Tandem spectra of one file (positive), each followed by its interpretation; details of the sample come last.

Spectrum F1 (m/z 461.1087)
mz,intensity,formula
295.0599,156,C17H11O5+
341.0655,471,C18H13O7+
353.0655,407,C19H13O7+
361.0703,230,C21H13O6+
371.0762,218,C19H15O8+ loss of C3H6O3
379.0811,534,C21H15O7+ loss of CH6O4
395.0761,626,C21H15O8+ loss of CH6O3
407.0759,419,C22H15O8+ loss of 3 H2O
425.0866,999,C22H17O9+ loss of 2 H2O
443.0972,185,C22H19O10+ loss of H2O
Assignment: Ion C22H21O11+, likely [M+H]+ of C22H20O11; structure open. Confidence 0.96. RT 297 s.

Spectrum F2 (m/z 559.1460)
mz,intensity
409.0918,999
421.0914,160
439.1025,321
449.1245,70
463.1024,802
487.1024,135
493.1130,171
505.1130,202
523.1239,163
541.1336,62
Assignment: Unassigned. RT 293 s.

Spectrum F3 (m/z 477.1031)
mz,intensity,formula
311.0550,177,C17H11O6+
357.0602,468,C18H13O8+
369.0603,331,C19H13O8+
377.0653,225,C21H13O7+
387.0707,165,C19H15O9+ loss of C3H6O3
395.0761,540,C21H15O8+ loss of CH6O4
411.0708,937,C21H15O9+ loss of CH6O3
423.0703,412,C22H15O9+ loss of 3 H2O
441.0813,999,C22H17O10+ loss of 2 H2O
459.0915,184,C22H19O11+ loss of H2O
Assignment: Composition C22H21O12+; not identified further. Confidence 0.96. RT 286 s.

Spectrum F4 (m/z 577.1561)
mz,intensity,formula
313.0706,406,C17H13O6+
377.1022,603,C22H17O6+
395.1130,699,C22H19O7+
415.1023,316,C21H19O9+
419.1136,392,C24H19O7+
457.1129,969,C23H21O10+
497.1462,999,C26H25O10+ loss of CH4O4
541.1331,319,C27H25O12+ loss of 2 H2O
559.1417,447,
577.1483,372,
Assignment: Ion C27H29O14+, likely [M+H]+ of C27H28O14; structure open. Confidence 0.95. RT 292 s.

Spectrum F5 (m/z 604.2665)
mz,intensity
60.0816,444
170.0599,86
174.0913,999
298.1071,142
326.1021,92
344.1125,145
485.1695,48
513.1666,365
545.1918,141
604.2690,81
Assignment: Unassigned. RT 301 s.

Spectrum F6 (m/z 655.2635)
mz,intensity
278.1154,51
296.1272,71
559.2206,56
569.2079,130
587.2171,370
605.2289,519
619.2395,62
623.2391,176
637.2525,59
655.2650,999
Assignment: Unassigned. RT 301 s.

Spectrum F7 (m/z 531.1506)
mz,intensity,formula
391.0810,289,
393.0974,388,C22H17O7+
409.0923,301,C22H17O8+
411.1076,371,C22H19O8+
433.0918,268,C24H17O8+ loss of C2H10O4
451.1020,344,C24H19O9+ loss of C2H8O3
459.1075,388,C26H19O8+ loss of H8O4
477.1186,510,C26H21O9+ loss of 3 H2O
495.1287,999,C26H23O10+ loss of 2 H2O
513.1397,379,C26H25O11+ loss of H2O
Assignment: Ion C26H27O12+, likely [M+H]+ of C26H26O12; structure open. Confidence 0.93. RT 289 s.

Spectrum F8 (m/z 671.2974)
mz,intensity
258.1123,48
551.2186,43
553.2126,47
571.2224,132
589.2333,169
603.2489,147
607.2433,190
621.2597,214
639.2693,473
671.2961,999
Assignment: No annotation. RT 299 s.

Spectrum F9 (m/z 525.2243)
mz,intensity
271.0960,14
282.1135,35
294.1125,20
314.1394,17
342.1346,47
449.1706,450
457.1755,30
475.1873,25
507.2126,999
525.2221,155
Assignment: No confident match or formula. RT 291 s.

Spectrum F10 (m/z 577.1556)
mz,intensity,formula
313.0698,303,
377.1022,600,C22H17O6+
395.1137,699,C22H19O7+
415.1039,309,C21H19O9+
457.1132,999,C23H21O10+
479.1379,323,
497.1463,954,
523.1208,395,
541.1341,396,C27H25O12+ loss of 2 H2O
559.1443,530,C27H27O13+ loss of H2O
Assignment: Composition C27H29O14+; not identified further. Confidence 0.95. RT 295 s.

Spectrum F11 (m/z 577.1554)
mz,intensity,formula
313.0704,310,C17H13O6+
377.1024,584,C22H17O6+
395.1128,708,C22H19O7+
415.1021,408,C21H19O9+
419.1131,374,C24H19O7+
433.1123,269,C21H21O10+
457.1126,999,C23H21O10+
479.1348,296,C26H23O9+ loss of CH6O5
497.1451,997,C26H25O10+ loss of CH4O4
559.1442,436,C27H27O13+ loss of H2O
Assignment: Ion C27H29O14+, likely [M+H]+ of C27H28O14; structure open. Class: Flavonoids. Confidence 0.95. RT 291 s.

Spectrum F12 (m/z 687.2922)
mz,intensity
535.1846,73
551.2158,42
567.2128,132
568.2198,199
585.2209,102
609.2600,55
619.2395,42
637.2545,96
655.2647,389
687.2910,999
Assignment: Not annotated. RT 298 s.

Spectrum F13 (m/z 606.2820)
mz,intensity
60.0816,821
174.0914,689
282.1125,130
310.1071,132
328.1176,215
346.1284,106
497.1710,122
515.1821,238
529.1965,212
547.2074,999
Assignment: No annotation. RT 291 s.

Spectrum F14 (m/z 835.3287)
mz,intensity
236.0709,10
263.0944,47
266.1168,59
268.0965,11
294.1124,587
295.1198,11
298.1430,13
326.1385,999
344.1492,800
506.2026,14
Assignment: No annotation. RT 286 s.

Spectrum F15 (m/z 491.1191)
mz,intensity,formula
295.0600,459,C17H11O5+
325.0703,597,C18H13O6+
349.0705,453,C20H13O6+
353.0652,839,C19H13O7+
371.0759,612,C19H15O8+
409.0918,572,C22H17O8+ loss of CH6O4
427.1023,779,C22H19O9+ loss of CH2O2 + H2O
437.0864,391,C23H17O9+ loss of 3 H2O
455.0973,999,C23H19O10+ loss of 2 H2O
473.1077,458,C23H21O11+ loss of H2O
Assignment: Ion C23H23O12+, likely [M+H]+ of C23H22O12; structure open. Confidence 0.98. RT 292 s.

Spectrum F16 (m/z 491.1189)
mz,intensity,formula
295.0600,503,C17H11O5+
325.0706,864,C18H13O6+
349.0706,445,C20H13O6+
353.0655,999,C19H13O7+
371.0760,529,C19H15O8+
391.0809,289,C22H15O7+
409.0918,611,C22H17O8+ loss of CH6O4
427.1024,841,C22H19O9+ loss of CH2O2 + H2O
455.0973,622,C23H19O10+ loss of 2 H2O
473.1076,400,C23H21O11+ loss of H2O
Assignment: Composition C23H23O12+; not identified further. Confidence 0.98. RT 290 s.

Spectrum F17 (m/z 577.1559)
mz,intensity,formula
313.0706,349,C17H13O6+
377.1031,490,C22H17O6+
395.1143,591,
415.1022,287,C21H19O9+
421.0924,294,
457.1127,999,C23H21O10+
497.1458,625,C26H25O10+ loss of CH4O4
523.1249,377,C27H23O11+ loss of 3 H2O
541.1348,440,C27H25O12+ loss of 2 H2O
559.1431,390,
Assignment: Ion C27H29O14+, likely [M+H]+ of C27H28O14; structure open. Confidence 0.95. RT 288 s.

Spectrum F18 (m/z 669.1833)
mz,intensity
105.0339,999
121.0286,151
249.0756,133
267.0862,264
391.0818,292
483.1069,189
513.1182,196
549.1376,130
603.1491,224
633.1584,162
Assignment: Not annotated. RT 297 s.

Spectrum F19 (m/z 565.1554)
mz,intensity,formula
349.0701,319,
379.0810,755,
391.0810,613,
409.0916,894,
427.1025,999,C22H19O9+
433.0917,391,C24H17O8+
481.1130,606,C25H21O10+ loss of CH8O4
499.1233,353,C25H23O11+ loss of CH6O3
511.1233,941,C26H23O11+ loss of 3 H2O
529.1320,465,
Assignment: Level 2: Isoschaftoside | C26H28O14 | [M+H]+ | O=c1cc(-c2ccc(O)cc2)oc2c(C3OC(CO)C(O)C(O)C3O)c(O)c(C3OCC(O)C(O)C3O)c(O)c12 Ambiguous: Schaftoside (O=c1cc(-c2ccc(O)cc2)oc2c(C3OCC(O)C(O)C3O)c(O)c(C3OC(CO)C(O)C(O)C3O)c(O)c12) fits too. RT 298 s.

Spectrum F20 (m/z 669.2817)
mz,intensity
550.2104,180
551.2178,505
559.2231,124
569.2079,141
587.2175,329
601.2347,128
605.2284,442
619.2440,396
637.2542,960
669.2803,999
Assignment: No confident match or formula. RT 300 s.

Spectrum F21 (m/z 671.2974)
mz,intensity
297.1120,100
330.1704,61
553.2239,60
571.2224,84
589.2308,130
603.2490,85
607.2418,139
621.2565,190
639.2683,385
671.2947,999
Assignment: No confident match or formula. RT 300 s.

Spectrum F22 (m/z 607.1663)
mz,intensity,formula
349.0706,503,C20H13O6+
379.0811,578,C21H15O7+
391.0810,999,
409.0920,976,C22H17O8+
427.1017,917,C22H19O9+
451.1024,485,
469.1124,789,C24H21O10+
523.1234,692,C27H23O11+ loss of CH8O4
553.1346,966,C28H25O12+ loss of 3 H2O
571.1448,422,C28H27O13+ loss of 2 H2O
Assignment: Level 3: related to the [M+H]+ ion of Isoschaftoside, O=c1cc(-c2ccc(O)cc2)oc2c(C3OC(CO)C(O)C(O)C3O)c(O)c(C3OCC(O)C(O)C3O)c(O)c12, with +C2H2O (+42.0106 Da). Formula C28H30O15, [M+H]+. The formula is firmer than the structure. RT 285 s.

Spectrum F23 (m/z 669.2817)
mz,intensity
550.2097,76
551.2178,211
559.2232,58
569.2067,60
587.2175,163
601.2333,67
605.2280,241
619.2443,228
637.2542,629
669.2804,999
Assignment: No annotation. RT 299 s.

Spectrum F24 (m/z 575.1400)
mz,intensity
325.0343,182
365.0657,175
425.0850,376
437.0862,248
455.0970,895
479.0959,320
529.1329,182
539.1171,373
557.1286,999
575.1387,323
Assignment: No annotation. RT 289 s.

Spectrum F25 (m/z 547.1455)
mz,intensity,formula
337.0702,229,C19H13O6+
379.0811,459,C21H15O7+
391.0808,783,
409.0918,929,C22H17O8+
427.1021,376,C22H19O9+
463.1024,311,C25H19O9+ loss of CH8O4
481.1129,847,C25H21O10+ loss of CH6O3
493.1129,643,C26H21O10+ loss of 3 H2O
511.1234,999,C26H23O11+ loss of 2 H2O
529.1328,268,
Assignment: Composition C26H27O13+; not identified further. Confidence 1.00. RT 297 s.

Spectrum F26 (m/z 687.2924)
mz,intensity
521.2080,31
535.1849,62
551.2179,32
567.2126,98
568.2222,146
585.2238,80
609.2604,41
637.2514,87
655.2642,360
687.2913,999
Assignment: Unknown. RT 299 s.

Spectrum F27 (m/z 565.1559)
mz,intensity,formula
325.0708,340,C18H13O6+
379.0814,681,
391.0810,650,
409.0917,999,
427.1027,998,C22H19O9+
433.0921,356,C24H17O8+
481.1126,679,C25H21O10+ loss of CH8O4
499.1233,365,C25H23O11+ loss of CH6O3
511.1236,949,C26H23O11+ loss of 3 H2O
529.1342,519,C26H25O12+ loss of 2 H2O
Assignment: [M+H]+, C26H28O14, C1(O)COC(c2c(O)c(C3OC(CO)C(O)C(O)C3O)c3oc(-c4ccc(O)cc4)cc(=O)c3c2O)C(O)C1O, Isoschaftoside [level 2] Ambiguous: Schaftoside (O=c1cc(-c2ccc(O)cc2)oc2c(C3OCC(O)C(O)C3O)c(O)c(C3OC(CO)C(O)C(O)C3O)c(O)c12) fits too. RT 297 s.

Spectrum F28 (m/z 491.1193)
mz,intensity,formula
295.0599,425,C17H11O5+
325.0705,925,C18H13O6+
349.0707,299,C20H13O6+
353.0653,999,C19H13O7+
371.0759,572,C19H15O8+
391.0809,268,C22H15O7+
409.0917,520,C22H17O8+ loss of CH6O4
427.1023,638,C22H19O9+ loss of CH2O2 + H2O
455.0971,540,C23H19O10+ loss of 2 H2O
473.1077,343,C23H21O11+ loss of H2O
Assignment: Ion C23H23O12+, likely [M+H]+ of C23H22O12; structure open. Confidence 0.98. RT 289 s.

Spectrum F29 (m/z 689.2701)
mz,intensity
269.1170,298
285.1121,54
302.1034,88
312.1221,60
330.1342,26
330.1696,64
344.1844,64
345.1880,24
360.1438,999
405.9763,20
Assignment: Unassigned. RT 288 s.

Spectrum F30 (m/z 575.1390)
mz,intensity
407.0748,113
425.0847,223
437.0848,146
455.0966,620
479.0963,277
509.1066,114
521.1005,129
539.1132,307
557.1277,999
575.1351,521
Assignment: Unknown. RT 291 s.

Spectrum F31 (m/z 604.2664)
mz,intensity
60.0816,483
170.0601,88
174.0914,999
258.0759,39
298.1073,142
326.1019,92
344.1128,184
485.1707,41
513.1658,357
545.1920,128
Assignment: No annotation. RT 300 s.

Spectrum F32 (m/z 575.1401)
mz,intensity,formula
365.0655,145,
407.0756,153,
409.0975,142,
425.0863,325,
437.0872,215,
455.0972,824,
479.0977,249,C19H12FN10O5+ loss of C2H8O4
539.1171,322,C21H16FN10O7+ loss of 2 H2O
557.1288,999,C21H18FN10O8+ loss of H2O
575.1390,318,precursor
Assignment: C21H20FN10O9+ fits the precursor and fragments; [M+H]+ of C21H19FN10O9. Structure not assigned. RT 290 s.

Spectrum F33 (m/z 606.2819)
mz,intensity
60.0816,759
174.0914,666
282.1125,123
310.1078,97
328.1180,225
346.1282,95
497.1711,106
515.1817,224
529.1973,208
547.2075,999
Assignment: No confident match or formula. RT 290 s.

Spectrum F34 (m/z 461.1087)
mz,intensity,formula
295.0599,182,C17H11O5+
341.0655,461,C18H13O7+
353.0654,433,C19H13O7+
361.0704,258,C21H13O6+
371.0760,225,C19H15O8+ loss of C3H6O3
379.0811,563,C21H15O7+ loss of CH6O4
395.0761,624,C21H15O8+ loss of CH6O3
407.0760,418,C22H15O8+ loss of 3 H2O
425.0866,999,C22H17O9+ loss of 2 H2O
443.0973,189,C22H19O10+ loss of H2O
Assignment: Ion C22H21O11+, likely [M+H]+ of C22H20O11; structure open. Confidence 0.96. RT 296 s.

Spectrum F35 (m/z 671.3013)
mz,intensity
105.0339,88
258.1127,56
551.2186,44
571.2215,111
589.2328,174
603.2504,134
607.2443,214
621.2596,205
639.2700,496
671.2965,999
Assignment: Unassigned. RT 298 s.

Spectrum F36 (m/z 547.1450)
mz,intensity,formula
379.0817,468,C21H15O7+
391.0810,439,
409.0920,511,C22H17O8+
421.0923,258,C23H17O8+
427.1029,501,C22H19O9+
439.1029,326,C23H19O9+
481.1127,703,C25H21O10+ loss of CH6O3
493.1125,594,C26H21O10+ loss of 3 H2O
511.1237,999,C26H23O11+ loss of 2 H2O
529.1327,384,
Assignment: Composition C26H27O13+; not identified further. Class: Flavonoids. Confidence 1.00. RT 291 s.

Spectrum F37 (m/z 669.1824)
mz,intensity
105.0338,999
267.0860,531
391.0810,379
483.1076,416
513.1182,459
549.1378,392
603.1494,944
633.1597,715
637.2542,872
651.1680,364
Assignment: No annotation. RT 298 s.

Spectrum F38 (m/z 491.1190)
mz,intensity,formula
295.0600,619,C17H11O5+
325.0705,845,C18H13O6+
349.0705,647,C20H13O6+
353.0654,951,C19H13O7+
371.0760,441,C19H15O8+
391.0808,395,C22H15O7+
409.0918,692,C22H17O8+ loss of CH6O4
427.1024,999,C22H19O9+ loss of CH2O2 + H2O
455.0972,746,C23H19O10+ loss of 2 H2O
473.1078,532,C23H21O11+ loss of H2O
Assignment: Ion C23H23O12+, likely [M+H]+ of C23H22O12; structure open. Confidence 0.98. RT 291 s.

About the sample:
Source: Erythrina herbacea
Instrument: Orbitrap Fusion
Sample: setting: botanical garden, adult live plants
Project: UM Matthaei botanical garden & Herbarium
Tags: Plant peptides
